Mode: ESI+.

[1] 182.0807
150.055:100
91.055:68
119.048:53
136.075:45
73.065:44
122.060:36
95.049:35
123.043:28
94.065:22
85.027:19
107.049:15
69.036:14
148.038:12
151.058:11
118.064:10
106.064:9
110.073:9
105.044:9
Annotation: C9H12NO3+; most likely C9H11NO3 as [M+H]+. No structure assigned. Estimated probability 0.99. RT 23 s.
Ranked candidates for C9H11NO3 [M+H]+: Tyrosine, NC(Cc1ccc(O)cc1)C(=O)O 0.20; methyl 2-amino-6-hydroxy-3-methylbenzoate, COC(=O)c1c(O)ccc(C)c1N 0.03; not listed 0.77
Peak assignments: 150.055 C8H8NO2+ loss of CH4O; 136.075 C8H10NO+ loss of CH2O2; 123.043 C7H7O2+ loss of C2H5NO; 122.060 C7H8NO+ loss of C2H4O2; 119.048 C8H7O+ loss of CH5NO2; 118.064 C8H8N+ loss of CH2O2 + H2O; 107.049 C7H7O+ loss of C2H5NO2; 106.064 C7H8N+ loss of C2H4O3; 95.049 C6H7O+ loss of C3H5NO2; 94.065 C6H8N+ loss of C3H4O3; 91.055 C7H7+ loss of C2H5NO3; 73.065 C4H9O+ loss of C5H3NO2

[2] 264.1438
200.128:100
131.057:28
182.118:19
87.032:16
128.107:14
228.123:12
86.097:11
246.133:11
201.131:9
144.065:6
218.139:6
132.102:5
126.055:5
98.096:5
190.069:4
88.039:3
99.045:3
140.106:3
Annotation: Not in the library, but it fragments like a known compound (CC(C)(C)C(N)C(=O)OCC(=O)C(O)C(O)C(O)CO) offset by -30.0106 = -CH2O. So [M+H]+ of C11H21NO6. Treat the relationship as a lead only. RT 23 s.
Peak assignments: 246.133 C11H20NO5+ loss of H2O; 228.123 C11H18NO4+ loss of 2 H2O; 218.139 C10H20NO4+ loss of CH2O2; 200.128 C10H18NO3+ loss of CH2O2 + H2O; 182.118 C10H16NO2+ loss of CH6O4; 140.106 C8H14NO+ loss of C3H8O5; 132.102 C6H14NO2+ loss of C5H8O4; 128.107 C7H14NO+ loss of C4H8O5; 126.055 C6H8NO2+ loss of C5H14O4; 98.096 C6H12N+ loss of C5H10O6; 86.097 C5H12N+ loss of C6H10O6

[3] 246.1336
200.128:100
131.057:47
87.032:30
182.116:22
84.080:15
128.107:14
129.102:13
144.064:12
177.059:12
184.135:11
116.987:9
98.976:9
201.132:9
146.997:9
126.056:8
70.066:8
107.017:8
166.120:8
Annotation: The ion is C11H20NO5+. Estimated probability 0.94. RT 25 s.
Peak assignments: 200.128 C10H18NO3+ loss of CH2O2; 182.116 C10H16NO2+ loss of CH2O2 + H2O; 128.107 C7H14NO+ loss of C4H6O4; 126.056 C6H8NO2+ loss of C5H12O3; 84.080 C5H10N+ loss of C6H10O5; 70.066 C4H8N+ loss of C7H12O5

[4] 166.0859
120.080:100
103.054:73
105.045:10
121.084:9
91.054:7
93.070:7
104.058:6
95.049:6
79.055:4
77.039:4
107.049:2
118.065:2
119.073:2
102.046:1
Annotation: Phenylalanine, C9H11NO2, [M+H]+, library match (level 2). SMILES NC(Cc1ccccc1)C(=O)O. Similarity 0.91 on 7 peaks. RT 28 s.
Peak assignments: 120.080 C8H10N+ phenylalanine immonium; 118.065 C8H8N+ loss of CH4O2; 103.054 C8H7+ loss of CH5NO2; 95.049 C6H7O+ loss of C3H5NO; 93.070 C7H9+ (*Cc1ccccc1); 91.054 C7H7+ benzyl/tropylium; 79.055 C6H7+ (*c1ccccc1)

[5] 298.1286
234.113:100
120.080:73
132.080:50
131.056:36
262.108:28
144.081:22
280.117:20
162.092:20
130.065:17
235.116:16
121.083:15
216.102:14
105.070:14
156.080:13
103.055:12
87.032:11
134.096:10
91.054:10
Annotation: C14H20NO6+; most likely C14H19NO6 as [M+H]+. No structure assigned. Likely class: Carboxylic acids and derivatives. Estimated probability 0.99. RT 31 s.
Ranked candidates for C14H19NO6 [M+H]+: O=C(O)C(Cc1ccccc1)NCC1(O)OCC(O)C1O 0.28; O=CC(NC(Cc1ccccc1)C(=O)O)C(O)C(O)CO (in silico) 0.05; O=C(O)C(Cc1ccccc1)N=CC(O)C(O)C(O)CO (in silico) 0.03; not listed 0.64
Peak assignments: 280.117 C14H18NO5+ loss of H2O; 262.108 C14H16NO4+ loss of 2 H2O; 234.113 C13H16NO3+ loss of CH2O2 + H2O; 216.102 C13H14NO2+ loss of CH6O4; 162.092 C10H12NO+ loss of C4H8O5; 156.080 C11H10N+ loss of C3H10O6; 144.081 C10H10N+ loss of C4H10O6; 134.096 C9H12N+ loss of C5H8O6; 132.080 C9H10N+ loss of C5H10O6; 130.065 C9H8N+ loss of C5H12O6; 120.080 C8H10N+ loss of C6H10O6; 105.070 C8H9+ loss of C6H11NO6; 103.055 C8H7+ loss of C6H13NO6; 91.054 C7H7+

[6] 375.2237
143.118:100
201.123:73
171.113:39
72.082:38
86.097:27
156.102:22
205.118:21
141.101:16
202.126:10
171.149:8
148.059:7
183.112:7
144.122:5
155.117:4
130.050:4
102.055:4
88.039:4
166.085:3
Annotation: C16H31N4O6+; most likely C16H30N4O6 as [M+H]+. No structure assigned. Likely class: Polypeptides. Estimated probability 0.92. RT 33 s.
Peak assignments: 205.118 C8H17N2O4+ loss of C8H14N2O2; 201.123 C9H17N2O3+ loss of C7H14N2O3; 183.112 C9H15N2O2+ loss of C7H16N2O4; 171.149 C9H19N2O+; 171.113 C8H15N2O2+; 156.102 C8H14NO2+; 148.059 C5H10NO4+; 143.118 C7H15N2O+; 86.097 C5H12N+

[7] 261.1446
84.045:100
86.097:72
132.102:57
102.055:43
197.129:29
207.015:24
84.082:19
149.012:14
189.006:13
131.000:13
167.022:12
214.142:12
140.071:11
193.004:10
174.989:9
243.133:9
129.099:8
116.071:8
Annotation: C11H21N2O5+; most likely C11H20N2O5 as [M+H]+. No structure assigned. Likely class: Carboxylic acids and derivatives. Estimated probability 0.94. RT 42 s.
Ranked candidates for C11H20N2O5 [M+H]+: Glu-Leu, CC(C)CC(NC(=O)C(N)CCC(=O)O)C(=O)O 0.50; glutamylisoleucine, CCC(C)C(NC(=O)C(N)CCC(=O)O)C(=O)O 0.04; not listed 0.46
Peak assignments: 243.133 C11H19N2O4+ loss of H2O; 197.129 C10H17N2O2+ loss of CH2O2 + H2O; 140.071 C7H10NO2+ loss of C4H11NO3; 132.102 C6H14NO2+ loss of C5H7NO3; 116.071 C5H10NO2+ loss of C6H11NO3; 102.055 C4H8NO2+ loss of C7H13NO3; 86.097 C5H12N+ loss of C6H9NO5; 84.045 C4H6NO+ loss of C7H15NO4

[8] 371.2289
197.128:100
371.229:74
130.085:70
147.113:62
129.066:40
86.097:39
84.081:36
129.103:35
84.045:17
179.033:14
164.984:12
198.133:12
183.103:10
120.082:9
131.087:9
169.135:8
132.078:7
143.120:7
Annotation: The ion is C17H31N4O5+. Likely class: Polypeptides. Estimated probability 1.00. RT 43 s.
Ranked candidates: Pyroglutamylisoleucyllysine, CCC(C)C(NC(=O)C1CCC(=O)N1)C(=O)NC(CCCCN)C(=O)O as [M+H]+ 0.21; PyroGlu-Leu-Lys, CC(C)CC(NC(=O)C1CCC(=O)N1)C(=O)NC(CCCCN)C(=O)O as [M+H]+ 0.07; glutamylisoleucyllysine, CCC(C)C(NC(=O)C(N)CCC(=O)O)C(=O)NC(CCCCN)C(=O)O as [M+H-H2O]+ 0.04; glutamylleucyllysine, CC(C)CC(NC(=O)C(N)CCC(=O)O)C(=O)NC(CCCCN)C(=O)O as [M+H-H2O]+ 0.04; not listed 0.64
Peak assignments: 371.229 C17H31N4O5+ precursor; 197.128 C10H17N2O2+ loss of C7H14N2O3; 179.033 C9H7O4+ loss of C8H24N4O; 147.113 C6H15N2O2+; 130.085 C6H12NO2+; 129.066 C5H9N2O2+; 86.097 C5H12N+; 84.081 C5H10N+; 84.045 C4H6NO+

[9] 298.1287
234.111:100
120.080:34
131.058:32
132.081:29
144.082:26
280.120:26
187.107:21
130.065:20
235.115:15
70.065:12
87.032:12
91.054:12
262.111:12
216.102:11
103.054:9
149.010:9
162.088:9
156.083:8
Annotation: C14H20NO6+; most likely C14H19NO6 as [M+H]+. No structure assigned. Likely class: Carboxylic acids and derivatives. Estimated probability 0.95. RT 45 s.
Ranked candidates for C14H19NO6 [M+H]+: O=C(O)C(Cc1ccccc1)NCC1(O)OCC(O)C1O 0.28; O=CC(NC(Cc1ccccc1)C(=O)O)C(O)C(O)CO (in silico) 0.05; O=C(O)C(Cc1ccccc1)N=CC(O)C(O)C(O)CO (in silico) 0.03; not listed 0.64
Peak assignments: 234.111 C13H16NO3+ loss of CH2O2 + H2O; 216.102 C13H14NO2+ loss of CH6O4; 132.081 C9H10N+ loss of C5H10O6; 130.065 C9H8N+ loss of C5H12O6; 120.080 C8H10N+ loss of C6H10O6; 103.054 C8H7+ loss of C6H13NO6; 91.054 C7H7+; 70.065 C4H8N+

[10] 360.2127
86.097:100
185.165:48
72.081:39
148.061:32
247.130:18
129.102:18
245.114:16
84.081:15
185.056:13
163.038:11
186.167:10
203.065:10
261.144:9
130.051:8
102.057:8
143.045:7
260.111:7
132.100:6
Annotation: C16H30N3O6+; most likely C16H29N3O6 as [M+H]+. No structure assigned. Estimated probability 0.95. RT 48 s.
Peak assignments: 261.144 C11H21N2O5+ loss of C5H9NO; 203.065 C7H11N2O5+ loss of C9H19NO; 185.165 C10H21N2O+ loss of C6H9NO5; 185.056 C7H9N2O4+ loss of C9H21NO2; 163.038 C9H7O3+ loss of C7H23N3O3; 143.045 C5H7N2O3+; 130.051 C5H8NO3+; 129.102 C6H13N2O+; 86.097 C5H12N+; 84.081 C5H10N+; 72.081 C4H10N+

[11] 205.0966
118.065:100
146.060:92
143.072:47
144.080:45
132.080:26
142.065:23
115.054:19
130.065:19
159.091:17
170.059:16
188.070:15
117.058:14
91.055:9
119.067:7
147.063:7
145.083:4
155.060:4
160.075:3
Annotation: C11H12N2O2, seen as [M+H]+. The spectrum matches Tryptophan, NC(Cc1c[nH]c2ccccc12)C(=O)O (MSI level 2). Class: Organoheterocyclic compounds > Indoles and derivatives. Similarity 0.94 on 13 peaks. RT 53 s.
Peak assignments: 188.070 C11H10NO2+ loss of NH3; 170.059 C11H8NO+ loss of H2O + NH3; 159.091 C10H11N2+ tryptophan immonium; 146.060 C9H8NO+ loss of C2H5NO; 144.080 C10H10N+ loss of CH3NO2; 143.072 C10H9N+•; 142.065 C10H8N+ loss of CH5NO2; 132.080 C9H10N+ (*Cc1c[nH]c2ccccc12); 130.065 C9H8N+ indolylmethyl (quinolinium); 118.065 C8H8N+ (*c1c[nH]c2ccccc12); 117.058 C8H7N+•; 115.054 C9H7+ loss of C2H6N2O2; 91.055 C7H7+ loss of C4H6N2O2

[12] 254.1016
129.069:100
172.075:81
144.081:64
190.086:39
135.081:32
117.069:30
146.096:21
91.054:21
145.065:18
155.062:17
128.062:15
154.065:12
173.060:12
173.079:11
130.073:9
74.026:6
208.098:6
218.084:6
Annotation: C12H16NO5+; most likely C12H15NO5 as [M+H]+. No structure assigned. Estimated probability 0.99. RT 59 s.
Ranked candidates for C12H15NO5 [M+H]+: 4-amino-2-benzyl-2-hydroxypentanedioic acid, NC(CC(O)(Cc1ccccc1)C(=O)O)C(=O)O 0.30; NC(C(=O)O)C(O)C(Cc1ccccc1)C(=O)O (in silico) 0.04; 3-amino-2-hydroxy-2-(2-phenylethyl)butanedioic acid, NC(C(=O)O)C(O)(CCc1ccccc1)C(=O)O 0.04; not listed 0.62
Peak assignments: 208.098 C11H14NO3+ loss of CH2O2; 190.086 C11H12NO2+ loss of CH2O2 + H2O; 173.060 C11H9O2+ loss of CH7NO3; 172.075 C11H10NO+ loss of CH6O4; 154.065 C11H8N+ loss of CH8O5; 146.096 C10H12N+ loss of C2H4O5; 145.065 C10H9O+ loss of C2H7NO4; 144.081 C10H10N+ loss of C2H6O5; 135.081 C9H11O+ loss of C3H5NO4; 129.069 C10H9+ loss of C2H7NO5; 128.062 C10H8+•; 117.069 C9H9+ loss of C3H7NO5; 91.054 C7H7+ loss of C5H9NO5

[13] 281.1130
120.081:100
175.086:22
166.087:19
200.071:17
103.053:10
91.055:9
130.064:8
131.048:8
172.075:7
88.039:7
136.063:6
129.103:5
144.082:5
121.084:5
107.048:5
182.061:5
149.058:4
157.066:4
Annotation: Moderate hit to Asp-Phe, NC(CC(=O)O)C(=O)NC(Cc1ccccc1)C(=O)O; C13H16N2O5 as [M+H]+. The formula is firmer than the structure. Belongs to Carboxylic acids and derivatives. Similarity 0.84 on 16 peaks. RT 60 s.
Peak assignments: 200.071 C12H10NO2+ loss of CH7NO3; 175.086 C10H11N2O+ loss of C3H6O4; 172.075 C11H10NO+ loss of C2H7NO4; 166.087 C9H12NO2+ loss of C4H5NO3; 130.064 C9H8N+ loss of C4H9NO5; 120.081 C8H10N+ loss of C5H7NO5; 107.048 C7H7O+ loss of C6H10N2O4; 103.053 C8H7+ loss of C5H10N2O5; 88.039 C3H6NO2+ loss of C10H11NO3

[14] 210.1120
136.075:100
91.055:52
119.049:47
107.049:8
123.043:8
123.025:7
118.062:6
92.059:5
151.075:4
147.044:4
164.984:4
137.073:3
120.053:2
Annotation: Best structure, with high confidence: Tyrosine ethyl ester, CCOC(=O)C(N)Cc1ccc(O)cc1 (C11H15NO3, [M+H]+). Estimated probability 0.93. RT 82 s.
Ranked candidates for C11H15NO3 [M+H]+: Tyrosine ethyl ester, CCOC(=O)C(N)Cc1ccc(O)cc1 0.93; not listed 0.07
Peak assignments: 151.075 C9H11O2+ loss of C2H5NO; 147.044 C9H7O2+ loss of C2H9NO; 136.075 C8H10NO+ tyrosine immonium; 123.043 C7H7O2+ loss of C4H9NO; 119.049 C8H7O+ loss of C3H9NO2; 107.049 C7H7O+ hydroxybenzyl; 91.055 C7H7+ benzyl/tropylium

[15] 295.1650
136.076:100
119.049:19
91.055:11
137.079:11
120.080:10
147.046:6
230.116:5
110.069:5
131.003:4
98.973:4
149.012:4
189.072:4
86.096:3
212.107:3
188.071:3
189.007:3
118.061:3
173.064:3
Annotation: H-Tyr-Leu-OH, CC(C)CC(NC(=O)C(N)Cc1ccc(O)cc1)C(=O)O or a close isomer (C15H22N2O4, [M+H]+). Likely class: Carboxylic acids and derivatives. Estimated probability 0.92. RT 86 s.
Ranked candidates for C15H22N2O4 [M+H]+: H-Tyr-Leu-OH, CC(C)CC(NC(=O)C(N)Cc1ccc(O)cc1)C(=O)O 0.20; H-Tyr-Ile-OH, CCC(C)C(NC(=O)C(N)Cc1ccc(O)cc1)C(=O)O 0.09; not listed 0.71
Peak assignments: 230.116 C14H16NO2+ loss of CH7NO2; 136.076 C8H10NO+ loss of C7H13NO3; 120.080 C8H10N+ loss of C7H13NO4; 119.049 C8H7O+ loss of C7H16N2O3; 91.055 C7H7+

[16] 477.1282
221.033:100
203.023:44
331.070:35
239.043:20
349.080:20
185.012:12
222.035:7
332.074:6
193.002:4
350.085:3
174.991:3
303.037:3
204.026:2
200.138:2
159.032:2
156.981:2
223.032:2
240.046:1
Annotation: No confident match or formula. RT 95 s.

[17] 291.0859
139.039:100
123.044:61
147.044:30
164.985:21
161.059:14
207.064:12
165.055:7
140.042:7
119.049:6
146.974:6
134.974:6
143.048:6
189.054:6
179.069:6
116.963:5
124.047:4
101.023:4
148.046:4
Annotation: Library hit: epicatechin; C15H14O6; [M+H]+; Oc1cc(O)c2c(c1)OC(c1ccc(O)c(O)c1)C(O)C2. The spectrum does not separate it from 3`,4,4`,5,7-Pentahydroxyflavan (Oc1cc(O)c2c(c1)OC(c1ccc(O)c(O)c1)CC2O). Class: Flavonoids. RT 96 s.
Peak assignments: 207.064 C11H11O4+ loss of C4H4O2; 189.054 C11H9O3+ loss of C4H6O3; 165.055 C9H9O3+ loss of C6H6O3; 161.059 C10H9O2+ loss of C5H6O4; 147.044 C9H7O2+ loss of C6H8O4; 143.048 C10H7O+ loss of C5H8O5; 139.039 C7H7O3+ loss of C8H8O3; 123.044 C7H7O2+ loss of C8H8O4; 119.049 C8H7O+ loss of C7H8O5

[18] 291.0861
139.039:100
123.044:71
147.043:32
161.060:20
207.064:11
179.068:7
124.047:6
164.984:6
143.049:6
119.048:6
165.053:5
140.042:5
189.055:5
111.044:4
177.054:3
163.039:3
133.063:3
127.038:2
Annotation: [M+H]+ of epicatechin (C15H14O6); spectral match. Oc1cc(O)c2c(c1)OC(c1ccc(O)c(O)c1)C(O)C2 Could also be 3`,4,4`,5,7-Pentahydroxyflavan (Oc1cc(O)c2c(c1)OC(c1ccc(O)c(O)c1)CC2O). (Phenylpropanoids and polyketides / Flavonoids). RT 105 s.
Peak assignments: 207.064 C11H11O4+ loss of C4H4O2; 177.054 C10H9O3+ loss of C5H6O3; 163.039 C9H7O3+ loss of C6H8O3; 161.060 C10H9O2+ loss of C5H6O4; 147.043 C9H7O2+ loss of C6H8O4; 143.049 C10H7O+ loss of C5H8O5; 139.039 C7H7O3+ loss of C8H8O3; 127.038 C6H7O3+ loss of C9H8O3; 123.044 C7H7O2+ loss of C8H8O4; 111.044 C6H7O2+ loss of C9H8O4

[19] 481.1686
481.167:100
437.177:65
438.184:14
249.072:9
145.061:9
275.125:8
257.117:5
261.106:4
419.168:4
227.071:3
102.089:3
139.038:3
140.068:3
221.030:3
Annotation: C21H30NaO11+; most likely C21H30O11 as [M+Na]+. No structure assigned. Estimated probability 0.91. RT 105 s.
Peak assignments: 481.167 C21H30NaO11+ precursor; 437.177 C20H30NaO9+ loss of CO2; 419.168 C20H28NaO8+ loss of CH2O3; 275.125 C14H20NaO4+; 257.117 C16H17O3+; 249.072 C11H14NaO5+; 227.071 C14H11O3+; 221.030 C7H9O8+; 139.038 C7H7O3+

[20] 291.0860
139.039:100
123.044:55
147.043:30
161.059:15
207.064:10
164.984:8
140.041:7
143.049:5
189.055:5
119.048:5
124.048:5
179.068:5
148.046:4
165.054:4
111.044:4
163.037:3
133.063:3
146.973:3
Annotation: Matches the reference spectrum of epicatechin. Formula C15H14O6, ion [M+H]+, structure c1(O)cc(O)cc2c1CC(O)C(c1ccc(O)c(O)c1)O2. The isomer 3`,4,4`,5,7-Pentahydroxyflavan (Oc1cc(O)c2c(c1)OC(c1ccc(O)c(O)c1)CC2O) fits about as well. RT 106 s.
Peak assignments: 207.064 C11H11O4+ loss of C4H4O2; 189.055 C11H9O3+ loss of C4H6O3; 165.054 C9H9O3+ loss of C6H6O3; 161.059 C10H9O2+ loss of C5H6O4; 147.043 C9H7O2+ loss of C6H8O4; 143.049 C10H7O+ loss of C5H8O5; 139.039 C7H7O3+ loss of C8H8O3; 123.044 C7H7O2+ loss of C8H8O4; 119.048 C8H7O+ loss of C7H8O5; 111.044 C6H7O2+ loss of C9H8O4

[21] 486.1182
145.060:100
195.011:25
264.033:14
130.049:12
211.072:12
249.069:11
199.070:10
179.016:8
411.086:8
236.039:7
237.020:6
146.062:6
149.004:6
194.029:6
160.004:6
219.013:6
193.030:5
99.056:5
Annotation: C19H24N3O10S+; most likely C19H23N3O10S as [M+H]+. No structure assigned. Estimated probability 0.95. RT 107 s.
Ranked candidates for C19H23N3O10S [M+H]+: NC(CCC(=O)NC(CSC(=Cc1ccc(O)c(O)c1)C(=O)O)C(=O)NCC(=O)O)C(=O)O 0.30; NC(CCC(=O)NC(CSc1c(C=CC(=O)O)ccc(O)c1O)C(=O)NCC(=O)O)C(=O)O 0.18; not listed 0.52
Peak assignments: 411.086 C17H19N2O8S+ loss of C2H5NO2; 264.033 C12H10NO4S+; 249.069 C12H13N2O2S+; 236.039 C7H10NO8+; 219.013 C7H7O8+; 211.072 C9H11N2O4+; 199.070 C8H11N2O4+; 195.011 C9H7O3S+; 194.029 C5H8NO7+; 179.016 C9H7O2S+; 145.060 C5H9N2O3+; 130.049 C5H8NO3+; 99.056 C4H7N2O+

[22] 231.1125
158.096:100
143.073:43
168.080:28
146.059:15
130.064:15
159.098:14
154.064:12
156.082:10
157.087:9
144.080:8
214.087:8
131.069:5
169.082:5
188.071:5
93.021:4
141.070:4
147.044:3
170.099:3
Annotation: Neutral formula C13H14N2O2 ([M+H]+); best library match Tetrahydroharman-3-carboxylic acid, SMILES C1(C)NC(C(=O)O)Cc2c1[nH]c1ccccc21. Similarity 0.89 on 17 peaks. RT 110 s.
Peak assignments: 188.071 C11H10NO2+ loss of C2H5N; 168.080 C12H10N+ loss of CH5NO2; 158.096 C11H12N+ loss of C2H3NO2; 154.064 C11H8N+ loss of C2H7NO2; 146.059 C9H8NO+ loss of C4H7NO; 144.080 C10H10N+ loss of C3H5NO2; 143.073 C10H9N+•; 130.064 C9H8N+ indolylmethyl (quinolinium)

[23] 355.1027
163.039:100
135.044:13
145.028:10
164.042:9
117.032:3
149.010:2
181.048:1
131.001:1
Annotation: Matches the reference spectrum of Chlorogenic Acid. Formula C16H18O9, ion [M+H]+, structure O=C(C=Cc1ccc(O)c(O)c1)OC1CC(O)(C(=O)O)CC(O)C1O. Ambiguous: Cryptochlorogenic acid (O=C(C=Cc1ccc(O)c(O)c1)OC1C(O)CC(O)(C(=O)O)CC1O) fits too. Belongs to Organooxygen compounds. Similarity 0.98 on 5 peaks. RT 118 s.
Peak assignments: 163.039 C9H7O3+ loss of C7H12O6; 145.028 C9H5O2+; 135.044 C8H7O2+

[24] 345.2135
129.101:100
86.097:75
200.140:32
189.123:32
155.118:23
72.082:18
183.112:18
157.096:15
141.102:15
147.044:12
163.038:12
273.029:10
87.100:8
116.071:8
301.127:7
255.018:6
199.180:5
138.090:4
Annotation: C15H29N4O5+; most likely C15H28N4O5 as [M+H]+. No structure assigned. Estimated probability 0.99. RT 120 s.
Peak assignments: 200.140 C9H18N3O2+ loss of C6H11NO3; 199.180 C11H23N2O+ loss of C4H6N2O4; 189.123 C8H17N2O3+ loss of C7H12N2O2; 183.112 C9H15N2O2+ loss of C6H14N2O3; 163.038 C9H7O3+ loss of C6H22N4O2; 157.096 C7H13N2O2+ loss of C8H16N2O3; 155.118 C8H15N2O+ loss of C7H14N2O4; 147.044 C9H7O2+ loss of C6H22N4O3; 141.102 C7H13N2O+; 129.101 C6H13N2O+; 116.071 C5H10NO2+; 86.097 C5H12N+

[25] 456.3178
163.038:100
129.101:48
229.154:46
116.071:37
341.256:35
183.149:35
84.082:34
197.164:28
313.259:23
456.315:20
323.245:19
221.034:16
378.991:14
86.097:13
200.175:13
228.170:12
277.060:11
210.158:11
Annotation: C22H42N5O5+; most likely C22H41N5O5 as [M+H]+. No structure assigned. Estimated probability 0.97. RT 124 s.
Peak assignments: 456.315 C22H42N5O5+ precursor; 313.259 C16H33N4O2+ loss of C6H9NO3; 229.154 C11H21N2O3+; 228.170 C11H22N3O2+; 200.175 C10H22N3O+; 197.164 C11H21N2O+; 183.149 C10H19N2O+; 163.038 C9H7O3+; 129.101 C6H13N2O+; 116.071 C5H10NO2+; 86.097 C5H12N+

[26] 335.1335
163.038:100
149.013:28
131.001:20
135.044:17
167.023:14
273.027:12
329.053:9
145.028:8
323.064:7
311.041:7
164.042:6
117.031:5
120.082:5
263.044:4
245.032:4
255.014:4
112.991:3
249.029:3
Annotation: No confident match or formula. RT 125 s.

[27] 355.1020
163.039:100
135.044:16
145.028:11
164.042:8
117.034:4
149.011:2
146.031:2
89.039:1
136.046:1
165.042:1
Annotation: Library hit: Chlorogenic Acid; C16H18O9; [M+H]+; O=C(C=Cc1ccc(O)c(O)c1)OC1CC(O)(C(=O)O)CC(O)C1O. Could also be Cryptochlorogenic acid (O=C(C=Cc1ccc(O)c(O)c1)OC1C(O)CC(O)(C(=O)O)CC1O). Compound class: Organooxygen compounds. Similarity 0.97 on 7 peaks. RT 129 s.
Peak assignments: 163.039 C9H7O3+ loss of C7H12O6; 145.028 C9H5O2+; 135.044 C8H7O2+; 117.034 C8H5O+; 89.039 C7H5+

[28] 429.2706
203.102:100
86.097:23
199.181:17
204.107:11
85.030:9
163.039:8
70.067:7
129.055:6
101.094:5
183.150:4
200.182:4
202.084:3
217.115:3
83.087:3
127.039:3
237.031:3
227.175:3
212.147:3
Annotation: C20H37N4O6+; most likely C20H36N4O6 as [M+H]+. No structure assigned. Likely class: Polypeptides. Estimated probability 0.95. RT 131 s.
Peak assignments: 203.102 C8H15N2O4+; 199.181 C11H23N2O+; 183.150 C10H19N2O+; 163.039 C9H7O3+; 129.055 C6H9O3+; 86.097 C5H12N+

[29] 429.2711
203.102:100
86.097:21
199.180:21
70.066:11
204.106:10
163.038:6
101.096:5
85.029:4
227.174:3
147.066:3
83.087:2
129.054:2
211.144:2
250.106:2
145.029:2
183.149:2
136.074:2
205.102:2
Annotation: C20H37N4O6+; most likely C20H36N4O6 as [M+H]+. No structure assigned. Likely class: Polypeptides. Estimated probability 0.97. RT 132 s.
Peak assignments: 203.102 C8H15N2O4+; 199.180 C11H23N2O+; 163.038 C9H7O3+; 101.096 C6H13O+; 86.097 C5H12N+

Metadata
Sample origin: Malus domestica
Mass spectrometer: maXis
Sample: extract: ethanol-water (9:1); method: maXis Impact HD, C18, positive; material: apple cider; strain: Ribston Pippin
Keywords: apple cider
Repository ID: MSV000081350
